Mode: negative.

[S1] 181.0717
181.0719 100 C6H13O6- (precursor)
163.0614 21 C6H11O5- (loss of H2O)
149.0455 3 C5H9O5- (loss of CH4O)
131.0350 7 C5H7O4- (loss of CH6O2)
119.0350 13 C4H7O4- (loss of C2H6O2)
115.0404 3 C5H7O3- (loss of CH6O3)
113.0246 8 C5H5O3- (loss of CH8O3)
101.0245 76 C4H5O3- (loss of C2H8O3)
97.0295 4 C5H5O2- (loss of CH8O4)
89.0244 66 C3H5O3- (loss of C3H8O3)
87.0087 4 C3H3O3- (loss of C3H10O3)
85.0294 15 C4H5O2- (loss of C2H8O4)
83.0138 5 C4H3O2- (loss of C2H10O4)
73.0293 12 C3H5O2- (loss of C3H8O4)
72.9930 3
71.0136 60 C3H3O2- (loss of C3H10O4)
59.0135 34 C2H3O2- (loss of C4H10O4)
58.0057 3
Level 3: C6H14O6 | [M-H]- | Mannitol or isomer | OCC(O)C(O)C(O)C(O)CO. Compound class: Organic oxygen compounds / Organooxygen compounds. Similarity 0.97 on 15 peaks.

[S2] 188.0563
188.0563 5 C7H10NO5- (precursor)
163.0612 3
160.0615 17 C6H10NO4- (loss of CO)
155.0097 2
151.0261 4
147.0299 5 C5H7O5- (loss of C2H3N)
134.0176 4
133.0505 2
133.0142 100 C4H5O5- (loss of C3H5N)
132.0302 4
129.0386 2
128.0353 43 C5H6NO3- (loss of C2H4O2)
119.0349 5 C4H7O4- (loss of C3H3NO)
117.0194 7 C4H5O4- (loss of C3H5NO)
116.0354 12 C4H6NO3- (loss of C3H4O2)
115.0038 9 C4H3O4- (loss of C3H7NO)
111.0200 50
103.0038 14 C3H3O4- (loss of C4H7NO)
102.0196 15 C3H4NO3- (loss of C4H6O2)
96.9695 19
96.9602 8
Composition C7H10NO5-; not identified further.

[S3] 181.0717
181.0719 100 C6H13O6- (precursor)
163.0613 21 C6H11O5- (loss of H2O)
161.0453 2
149.0456 3 C5H9O5- (loss of CH4O)
143.0349 2
131.0351 6 C5H7O4- (loss of CH6O2)
119.0350 14 C4H7O4- (loss of C2H6O2)
115.0400 3 C5H7O3- (loss of CH6O3)
113.0246 7 C5H5O3- (loss of CH8O3)
101.0245 68 C4H5O3- (loss of C2H8O3)
97.0295 3 C5H5O2- (loss of CH8O4)
89.0243 59 C3H5O3- (loss of C3H8O3)
87.0088 3 C3H3O3- (loss of C3H10O3)
85.0294 13 C4H5O2- (loss of C2H8O4)
83.0138 3 C4H3O2- (loss of C2H10O4)
73.0293 9 C3H5O2- (loss of C3H8O4)
72.9927 2
71.0136 44 C3H3O2- (loss of C3H10O4)
59.0135 27 C2H3O2- (loss of C4H10O4)
58.0057 2
57.0343 1 C3H5O- (loss of C3H8O5)
Level 3: C6H14O6 | [M-H]- | Mannitol or isomer | OCC(O)C(O)C(O)C(O)CO. Compound class: Organic oxygen compounds / Organooxygen compounds. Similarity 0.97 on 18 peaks.

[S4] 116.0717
116.0718 74 C5H10NO2- (precursor)
98.0247 7
74.0246 100 C2H4NO2- (loss of C3H6)
73.0293 29 C3H5O2- (loss of C2H5N)
72.0453 14 C3H6NO- (loss of C2H4O)
Composition C5H10NO2-; not identified further. Likely class: Carboxylic acids and derivatives. May be an in-source fragment.

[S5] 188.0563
188.0563 100 C7H10NO5- (precursor)
144.0664 68 C6H10NO3- (loss of CO2)
142.0507 91 C6H8NO3- (loss of CH2O2)
128.0351 51 C5H6NO3- (loss of C2H4O2)
114.0559 40 C5H8NO2- (loss of C2H2O3)
102.0559 33 C4H8NO2- (loss of C3H2O3)
98.0246 42 C4H4NO2- (loss of C3H6O3)
84.0453 65 C4H6NO- (loss of C3H4O4)
Composition C7H10NO5-; not identified further. Likely class: Carboxylic acids and derivatives.

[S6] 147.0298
147.0298 6 C5H7O5- (precursor)
134.0175 4
133.0142 100 C4H5O5- (loss of CH2)
132.0301 4
128.0352 24
119.0348 5 C4H7O4- (loss of CO)
118.0274 2
115.0037 10 C4H3O4- (loss of CH4O)
103.0037 20 C3H3O4- (loss of C2H4O)
Composition C5H7O5-; not identified further.

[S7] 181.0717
181.0719 100 C6H13O6- (precursor)
179.0562 2
163.0612 20 C6H11O5- (loss of H2O)
161.0455 2
149.0451 3 C5H9O5- (loss of CH4O)
131.0350 7 C5H7O4- (loss of CH6O2)
119.0350 13 C4H7O4- (loss of C2H6O2)
115.0402 2 C5H7O3- (loss of CH6O3)
113.0245 7 C5H5O3- (loss of CH8O3)
101.0245 66 C4H5O3- (loss of C2H8O3)
97.0296 3 C5H5O2- (loss of CH8O4)
89.0244 54 C3H5O3- (loss of C3H8O3)
87.0088 3 C3H3O3- (loss of C3H10O3)
85.0294 12 C4H5O2- (loss of C2H8O4)
83.0138 4 C4H3O2- (loss of C2H10O4)
73.0293 9 C3H5O2- (loss of C3H8O4)
72.9929 2
71.0136 46 C3H3O2- (loss of C3H10O4)
59.0135 26 C2H3O2- (loss of C4H10O4)
58.0057 2
Tentative: Mannitol (C6H14O6, [M-H]-), OCC(O)C(O)C(O)C(O)CO, or a close isomer. Compound class: Organooxygen compounds. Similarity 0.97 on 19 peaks.

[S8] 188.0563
188.0567 100 C7H10NO5- (precursor)
142.0509 77 C6H8NO3- (loss of CH2O2)
114.0560 89 C5H8NO2- (loss of C2H2O3)
102.0561 80 C4H8NO2- (loss of C3H2O3)
98.0248 83 C4H4NO2- (loss of C3H6O3)
84.0454 81 C4H6NO- (loss of C3H4O4)
Composition C7H10NO5-; not identified further.

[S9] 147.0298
147.0302 39 C5H7O5- (precursor)
129.0194 100 C5H5O4- (loss of H2O)
103.0594 11
103.0401 25 C4H7O3- (loss of CO2)
103.0232 24
102.0197 19
101.0244 22 C4H5O3- (loss of CH2O2)
87.0087 36 C3H3O3- (loss of C2H4O2)
85.0294 67 C4H5O2- (loss of CH2O3)
57.0341 15 C3H5O- (loss of C2H2O4)
Composition C5H7O5-; not identified further.

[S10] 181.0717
181.0721 100 C6H13O6- (precursor)
163.0617 20 C6H11O5- (loss of H2O)
119.0352 14 C4H7O4- (loss of C2H6O2)
101.0245 72 C4H5O3- (loss of C2H8O3)
89.0244 61 C3H5O3- (loss of C3H8O3)
85.0295 15 C4H5O2- (loss of C2H8O4)
71.0136 52 C3H3O2- (loss of C3H10O4)
59.0135 27 C2H3O2- (loss of C4H10O4)
Level 3: C6H14O6 | [M-H]- | Mannitol or isomer | OCC(O)C(O)C(O)C(O)CO. Compound class: Organooxygen compounds. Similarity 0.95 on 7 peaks.

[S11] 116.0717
116.0717 34 C5H10NO2- (precursor)
74.0246 100 C2H4NO2- (loss of C3H6)
73.0293 27 C3H5O2- (loss of C2H5N)
72.0454 12 C3H6NO- (loss of C2H4O)
Composition C5H10NO2-; not identified further. May be an in-source fragment.

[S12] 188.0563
188.0565 100 C7H10NO5- (precursor)
170.0460 26 C7H8NO4- (loss of H2O)
144.0667 70 C6H10NO3- (loss of CO2)
142.0509 77 C6H8NO3- (loss of CH2O2)
128.0354 77 C5H6NO3- (loss of C2H4O2)
126.0561 21 C6H8NO2- (loss of CH2O3)
114.0561 32 C5H8NO2- (loss of C2H2O3)
102.0562 43 C4H8NO2- (loss of C3H2O3)
98.0248 37 C4H4NO2- (loss of C3H6O3)
84.0455 73 C4H6NO- (loss of C3H4O4)
59.0136 31 C2H3O2- (loss of C5H7NO3)
Composition C7H10NO5-; not identified further. Likely class: Carboxylic acids and derivatives.

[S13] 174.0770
174.0763 14 C7H12NO4- (precursor)
130.0510 24 C5H8NO3- (loss of C2H4O)
128.0354 14 C5H6NO3- (loss of C2H6O)
88.0403 17 C3H6NO2- (loss of C4H6O2)
72.0089 100 C2H2NO2- (loss of C5H10O2)
57.0342 10 C3H5O- (loss of C4H7NO3)
Ion C7H12NO4-, likely [M-H]- of C7H13NO4; structure open.

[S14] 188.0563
188.0566 100 C7H10NO5- (precursor)
170.0460 23 C7H8NO4- (loss of H2O)
144.0666 66 C6H10NO3- (loss of CO2)
142.0510 82 C6H8NO3- (loss of CH2O2)
128.0354 67 C5H6NO3- (loss of C2H4O2)
126.0561 21 C6H8NO2- (loss of CH2O3)
116.0717 15 C5H10NO2- (loss of C2O3)
114.0561 31 C5H8NO2- (loss of C2H2O3)
102.0562 45 C4H8NO2- (loss of C3H2O3)
98.0248 41 C4H4NO2- (loss of C3H6O3)
84.0455 92 C4H6NO- (loss of C3H4O4)
59.0136 28 C2H3O2- (loss of C5H7NO3)
Composition C7H10NO5-; not identified further. Likely class: Carboxylic acids and derivatives.

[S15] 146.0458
146.0459 18 C5H8NO4- (precursor)
128.0355 5 C5H6NO3- (loss of H2O)
102.0563 12 C4H8NO2- (loss of CO2)
102.0197 100 C3H4NO3- (loss of C2H4O)
84.0452 25 C4H6NO- (loss of CH2O3)
84.0090 32 C3H2NO2- (loss of C2H6O2)
74.0246 29 C2H4NO2- (loss of C3H4O2)
72.0089 27 C2H2NO2- (loss of C3H6O2)
58.0296 7 C2H4NO- (loss of C3H4O3)
Composition C5H8NO4-; not identified further. May be an in-source fragment.

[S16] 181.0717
181.0719 100 C6H13O6- (precursor)
163.0613 20 C6H11O5- (loss of H2O)
161.0453 2
149.0454 3 C5H9O5- (loss of CH4O)
131.0351 7 C5H7O4- (loss of CH6O2)
119.0349 13 C4H7O4- (loss of C2H6O2)
115.0401 2 C5H7O3- (loss of CH6O3)
113.0242 7 C5H5O3- (loss of CH8O3)
101.0245 78 C4H5O3- (loss of C2H8O3)
97.0294 2 C5H5O2- (loss of CH8O4)
89.0244 64 C3H5O3- (loss of C3H8O3)
87.0084 4 C3H3O3- (loss of C3H10O3)
85.0294 14 C4H5O2- (loss of C2H8O4)
83.0138 4 C4H3O2- (loss of C2H10O4)
73.0292 13 C3H5O2- (loss of C3H8O4)
72.9929 2
71.0136 59 C3H3O2- (loss of C3H10O4)
59.0135 34 C2H3O2- (loss of C4H10O4)
58.0056 3
57.0341 2 C3H5O- (loss of C3H8O5)
Level 3: C6H14O6 | [M-H]- | Mannitol or isomer | OCC(O)C(O)C(O)C(O)CO. Belongs to Organic oxygen compounds / Organooxygen compounds. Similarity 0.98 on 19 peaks.

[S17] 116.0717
116.0717 62 C5H10NO2- (precursor)
98.0247 7
74.0246 100 C2H4NO2- (loss of C3H6)
73.0293 11 C3H5O2- (loss of C2H5N)
72.0453 15 C3H6NO- (loss of C2H4O)
Composition C5H10NO2-; not identified further. May be an in-source fragment.

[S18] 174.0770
174.0771 14 C7H12NO4- (precursor)
130.0877 2
130.0511 21 C5H8NO3- (loss of C2H4O)
128.0354 8 C5H6NO3- (loss of C2H6O)
112.0405 3
88.0403 8 C3H6NO2- (loss of C4H6O2)
86.0612 2
72.0089 100 C2H2NO2- (loss of C5H10O2)
59.0135 4
58.0295 3
57.0342 10 C3H5O- (loss of C4H7NO3)
Ion C7H12NO4-, likely [M-H]- of C7H13NO4; structure open.

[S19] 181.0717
181.0719 100 C6H13O6- (precursor)
179.0559 2
163.0613 20 C6H11O5- (loss of H2O)
161.0457 1
149.0455 3 C5H9O5- (loss of CH4O)
143.0349 2
131.0352 7 C5H7O4- (loss of CH6O2)
119.0350 12 C4H7O4- (loss of C2H6O2)
115.0401 3 C5H7O3- (loss of CH6O3)
113.0244 8 C5H5O3- (loss of CH8O3)
101.0245 67 C4H5O3- (loss of C2H8O3)
97.0294 3 C5H5O2- (loss of CH8O4)
89.0244 58 C3H5O3- (loss of C3H8O3)
87.0086 3 C3H3O3- (loss of C3H10O3)
85.0294 14 C4H5O2- (loss of C2H8O4)
83.0138 4 C4H3O2- (loss of C2H10O4)
73.0292 10 C3H5O2- (loss of C3H8O4)
72.9928 3
71.0136 46 C3H3O2- (loss of C3H10O4)
59.0135 27 C2H3O2- (loss of C4H10O4)
58.0056 3
57.0342 2 C3H5O- (loss of C3H8O5)
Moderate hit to Mannitol, OCC(O)C(O)C(O)C(O)CO; C6H14O6 as [M-H]-. The formula is firmer than the structure. Class: Organooxygen compounds. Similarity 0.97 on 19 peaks.

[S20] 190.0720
190.0720 27 C7H12NO5- (precursor)
146.0456 100 C5H8NO4- (loss of C2H4O)
128.0712 5 C6H10NO2- (loss of CH2O3)
128.0349 4 C5H6NO3- (loss of C2H6O2)
118.0508 16 C4H8NO3- (loss of C3H4O2)
114.0194 3
111.0087 7 C5H3O3- (loss of C2H9NO2)
102.0559 43 C4H8NO2- (loss of C3H4O3)
87.0086 3
74.0245 8 C2H4NO2- (loss of C5H8O3)
72.0089 8 C2H2NO2- (loss of C5H10O3)
58.0294 3
Ion C7H12NO5-, likely [M-H]- of C7H13NO5; structure open. Likely class: Carboxylic acids and derivatives.
Ranked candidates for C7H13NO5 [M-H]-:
  N-lactoylthreonine, CC(O)C(=O)NC(C(=O)O)C(C)O (0.43)
  CC(NC(C(=O)O)C(C)O)C(=O)O (0.35)
  not listed (0.22)
